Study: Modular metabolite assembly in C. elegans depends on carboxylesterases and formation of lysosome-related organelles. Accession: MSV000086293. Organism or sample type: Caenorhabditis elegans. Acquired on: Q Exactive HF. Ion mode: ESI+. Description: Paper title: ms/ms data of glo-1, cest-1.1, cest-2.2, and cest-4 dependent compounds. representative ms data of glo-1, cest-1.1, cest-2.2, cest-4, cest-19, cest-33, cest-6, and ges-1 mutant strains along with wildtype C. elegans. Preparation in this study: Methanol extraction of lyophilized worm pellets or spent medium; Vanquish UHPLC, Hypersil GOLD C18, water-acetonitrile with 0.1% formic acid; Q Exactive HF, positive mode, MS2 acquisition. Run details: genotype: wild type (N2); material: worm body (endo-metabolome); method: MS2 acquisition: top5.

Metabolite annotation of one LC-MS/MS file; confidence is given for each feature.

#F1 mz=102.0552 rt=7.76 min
55.055 [0.09];
56.050 [0.08] (C3H6N+ loss of CH2O2);
56.058 [0.20];
56.966 [0.24];
57.071 [0.04];
59.050 [0.04] (C3H7O+ loss of HNCO);
60.045 [1.00] (C2H6NO+ loss of C2H2O);
60.958 [0.09];
70.029 [0.23] (C3H4NO+ loss of CH4O);
74.061 [0.17] (C3H8NO+ loss of CO);
78.998 [0.17];
79.018 [0.08];
84.089 [0.41];
88.040 [0.57] (C3H6NO2+ loss of CH2);
97.008 [0.44];
102.055 [0.27] (precursor)
Result: The ion is C4H8NO2+. Possibly formed in the source.

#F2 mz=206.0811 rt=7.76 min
104.050 [0.07] (C7H6N+);
113.024 [0.75] (C5H5O3+ loss of C6H7N);
132.044 [0.07] (C8H6NO+ loss of C3H6O2);
146.060 [1.00] (C9H8NO+ loss of C2H4O2);
164.070 [0.20] (C9H10NO2+ loss of C2H2O);
174.055 [0.56] (C10H8NO2+ loss of CH4O);
206.081 [0.04] (precursor)
Result: The ion is C11H12NO3+.

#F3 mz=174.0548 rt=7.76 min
132.044 [0.24] (C8H6NO+ loss of C2H2O);
146.060 [1.00] (C9H8NO+ loss of CO);
174.055 [0.91] (precursor)
Result: The ion is C10H8NO2+. Class: Indoles and derivatives.

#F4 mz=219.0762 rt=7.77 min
86.097 [0.04];
120.045 [0.17] (C7H6NO+ loss of C4H5NO2);
146.060 [1.00] (C9H8NO+ loss of C2H3NO2);
174.055 [0.86] (C10H8NO2+ loss of CH3NO)
Result: Likely formula C11H10N2O3 ([M+H]+, ion C11H11N2O3+).

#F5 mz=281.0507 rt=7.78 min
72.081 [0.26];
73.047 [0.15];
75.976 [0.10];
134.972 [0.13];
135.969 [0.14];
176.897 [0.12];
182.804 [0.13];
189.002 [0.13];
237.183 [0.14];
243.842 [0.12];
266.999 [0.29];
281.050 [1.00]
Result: No annotation.

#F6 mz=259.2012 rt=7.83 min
69.071 [0.05] (C5H9+);
86.097 [1.00] (C5H12N+);
121.065 [0.04] (C8H9O+);
146.118 [0.28] (C7H16NO2+)
Result: Likely formula C13H26N2O3 ([M+H]+, ion C13H27N2O3+). Class: Carboxylic acids and derivatives.

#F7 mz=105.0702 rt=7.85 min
52.983 [0.02];
53.039 [0.10] (C4H5+ loss of C4H4);
79.055 [0.24] (C6H7+ loss of C2H2);
92.936 [0.02];
95.049 [0.08];
103.054 [0.15];
105.070 [1.00] (precursor)
Result: The ion is C8H9+.

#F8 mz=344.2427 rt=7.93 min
60.081 [0.13] (C3H10N+);
81.070 [0.11] (C6H9+);
85.029 [1.00] (C4H5O2+);
86.097 [0.06] (C5H12N+);
92.030 [0.05];
93.976 [0.06];
123.117 [0.14] (C9H15+);
129.102 [0.07];
143.082 [0.10];
147.117 [0.09] (C11H15+);
165.127 [0.12];
184.073 [0.05];
202.086 [0.08];
214.258 [0.05];
267.160 [0.05] (C15H23O4+ loss of C3H11NO);
344.243 [0.32] (precursor)
Result: Lipid: CAR 11:1;O (C18H33NO5, [M+H]+).

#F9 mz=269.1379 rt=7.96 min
55.019 [0.37] (C3H3O+);
67.055 [0.67] (C5H7+);
69.034 [0.10] (C4H5O+);
69.071 [0.06] (C5H9+);
81.034 [0.08] (C5H5O+);
81.070 [0.09] (C6H9+);
91.054 [0.06] (C7H7+);
93.070 [0.22] (C7H9+);
95.086 [0.37] (C7H11+);
97.029 [0.24] (C5H5O2+);
109.101 [1.00] (C8H13+);
115.039 [0.23] (C5H7O3+);
119.086 [0.09] (C9H11+);
137.096 [0.42] (C9H13O+)
Result: The ion is C14H21O5+.

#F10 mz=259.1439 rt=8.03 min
50.055 [0.02];
50.988 [0.02];
64.067 [0.02];
80.059 [0.02];
97.076 [0.03] (C5H9N2+);
99.081 [0.03] (C6H11O+);
103.054 [0.03] (C8H7+);
104.943 [0.02];
121.065 [0.23] (C8H9O+);
131.049 [0.09] (C9H7O+);
259.144 [1.00] (precursor)
Result: Likely formula C15H18N2O2 ([M+H]+, ion C15H19N2O2+).

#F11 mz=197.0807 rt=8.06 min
74.949 [0.02];
81.071 [0.02] (C6H9+);
93.071 [0.02] (C7H9+);
94.020 [0.02];
95.086 [0.02] (C7H11+);
109.065 [0.03] (C7H9O+ loss of C3H4O3);
123.081 [0.03] (C8H11O+ loss of C2H2O3);
137.059 [0.08] (C8H9O2+ loss of C2H4O2);
137.071 [0.03];
151.075 [0.31] (C9H11O2+ loss of CH2O2);
154.062 [0.36] (C8H10O3+•);
164.047 [0.03];
169.086 [0.30] (C9H13O3+ loss of CO);
182.057 [0.19] (C9H10O4+•);
197.081 [1.00] (precursor)
Result: Likely formula C10H12O4 ([M+H]+, ion C10H13O4+).
Candidates for C10H12O4 [M+H]+, with the chance of each: 7% 2,6-dimethoxy-3,5-dimethylcyclohexa-2,5-diene-1,4-dione, COC1=C(C)C(=O)C(C)=C(OC)C1=O; 5% Aurantiogliocladin, COC1=C(OC)C(=O)C(C)=C(C)C1=O; 4% 4,5-dimethoxy-3,6-dimethylcyclohexa-3,5-diene-1,2-dione, COC1=C(C)C(=O)C(=O)C(C)=C1OC; 84% something else

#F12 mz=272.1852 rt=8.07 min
67.055 [0.04] (C5H7+);
81.070 [0.24] (C6H9+);
84.081 [0.09] (C5H10N+);
115.039 [0.22] (C5H7O3+);
123.117 [1.00] (C9H15+);
133.050 [0.05] (C5H9O4+)
Result: The ion is C14H26NO4+.

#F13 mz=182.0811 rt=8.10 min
91.055 [0.05] (C7H7+ loss of C2H5NO3);
119.049 [0.13] (C8H7O+ loss of CH5NO2);
122.060 [0.05];
123.044 [0.34] (C7H7O2+ loss of C2H5NO);
136.076 [1.00] (C8H10NO+ loss of CH2O2);
140.951 [0.04];
147.044 [0.17] (C9H7O2+ loss of H2O + NH3);
164.061 [0.04];
165.055 [0.48] (C9H9O3+ loss of NH3);
182.081 [0.10] (precursor)
Result: Putatively Tyrosine (C9H11NO3, [M+H]+): c1(CC(N)C(=O)O)ccc(O)cc1. Compound class: Carboxylic acids and derivatives.

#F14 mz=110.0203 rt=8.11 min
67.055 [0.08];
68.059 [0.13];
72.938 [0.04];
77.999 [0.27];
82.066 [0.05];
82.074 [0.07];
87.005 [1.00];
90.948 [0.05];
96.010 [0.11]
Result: Not annotated.

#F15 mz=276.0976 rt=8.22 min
62.994 [0.06];
91.055 [0.07] (C7H7+);
103.055 [0.11] (C8H7+);
121.065 [0.78] (C8H9O+);
130.065 [0.06] (C9H8N+);
131.049 [0.34] (C9H7O+);
135.081 [0.06] (C9H11O+);
145.076 [0.07] (C9H9N2+);
146.060 [0.21] (C9H8NO+);
163.076 [0.10] (C10H11O2+);
171.055 [0.27] (C10H7N2O+);
173.071 [0.37] (C10H9N2O+);
174.055 [0.36] (C10H8NO2+);
189.066 [0.15] (C10H9N2O2+ loss of C3H5NO2);
216.077 [1.00] (C11H10N3O2+ loss of C2H4O2);
276.100 [0.10] (precursor)
Result: Likely formula C13H13N3O4 ([M+H]+, ion C13H14N3O4+).

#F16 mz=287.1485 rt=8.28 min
67.055 [0.19] (C5H7+);
69.034 [0.13] (C4H5O+);
92.037 [0.05];
93.070 [0.07] (C7H9+);
95.086 [0.19] (C7H11+);
97.029 [0.07] (C5H5O2+);
109.101 [1.00] (C8H13+);
137.096 [0.13] (C9H13O+)
Result: The ion is C14H23O6+.

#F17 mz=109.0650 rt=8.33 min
53.039 [0.14] (C4H5+ loss of C3H4O);
67.055 [0.30] (C5H7+ loss of C2H2O);
79.055 [0.63] (C6H7+ loss of CH2O);
81.070 [1.00] (C6H9+ loss of CO);
109.065 [0.13] (precursor)
Result: The ion is C7H9O+.

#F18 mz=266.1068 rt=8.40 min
69.071 [0.57] (C5H9+);
121.051 [0.57] (C5H5N4+);
151.007 [0.04] (C5H3N4S+);
152.057 [0.21] (C5H6N5O+);
180.034 [1.00] (C6H6N5S+ loss of C5H10O);
189.114 [0.10] (C10H13N4+ loss of CH3NOS);
192.034 [0.12] (C7H6N5S+ loss of C4H10O);
198.045 [0.46] (C6H8N5OS+ loss of C5H8);
210.045 [0.15] (C7H8N5OS+ loss of C4H8);
248.096 [0.35] (C11H14N5S+ loss of H2O);
251.083 [0.13];
266.107 [0.19] (precursor)
Result: Likely formula C11H15N5OS ([M+H]+, ion C11H16N5OS+).
Candidates for C11H15N5OS [M+H]+, with the chance of each: 21% CC(C)=CCNc1nc(S(C)=O)nc2nc[nH]c12 (in silico); 79% something else

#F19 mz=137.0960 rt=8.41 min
55.018 [0.05] (C3H3O+ loss of C6H10);
55.055 [0.05] (C4H7+ loss of C5H6O);
67.055 [0.76] (C5H7+ loss of C4H6O);
69.034 [0.14] (C4H5O+ loss of C5H8);
69.071 [0.04] (C5H9+ loss of C4H4O);
79.055 [0.07] (C6H7+ loss of C3H6O);
81.034 [0.06] (C5H5O+ loss of C4H8);
81.070 [0.25] (C6H9+ loss of C3H4O);
91.055 [0.10] (C7H7+ loss of C2H6O);
93.070 [0.15] (C7H9+ loss of C2H4O);
95.049 [0.11] (C6H7O+ loss of C3H6);
95.086 [0.36] (C7H11+ loss of C2H2O);
96.045 [0.06];
109.065 [0.07] (C7H9O+ loss of C2H4);
109.102 [0.42] (C8H13+ loss of CO);
119.086 [0.13] (C9H11+ loss of H2O);
137.096 [1.00] (precursor)
Result: The ion is C9H13O+.

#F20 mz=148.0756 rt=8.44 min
93.070 [0.06] (C7H9+ loss of C2HNO);
103.055 [0.19] (C8H7+ loss of CH3NO);
105.070 [0.14] (C8H9+ loss of HNCO);
120.081 [1.00] (C8H10N+ loss of CO);
130.065 [0.07] (C9H8N+ loss of H2O);
148.076 [0.06] (precursor)
Result: The ion is C9H10NO+.
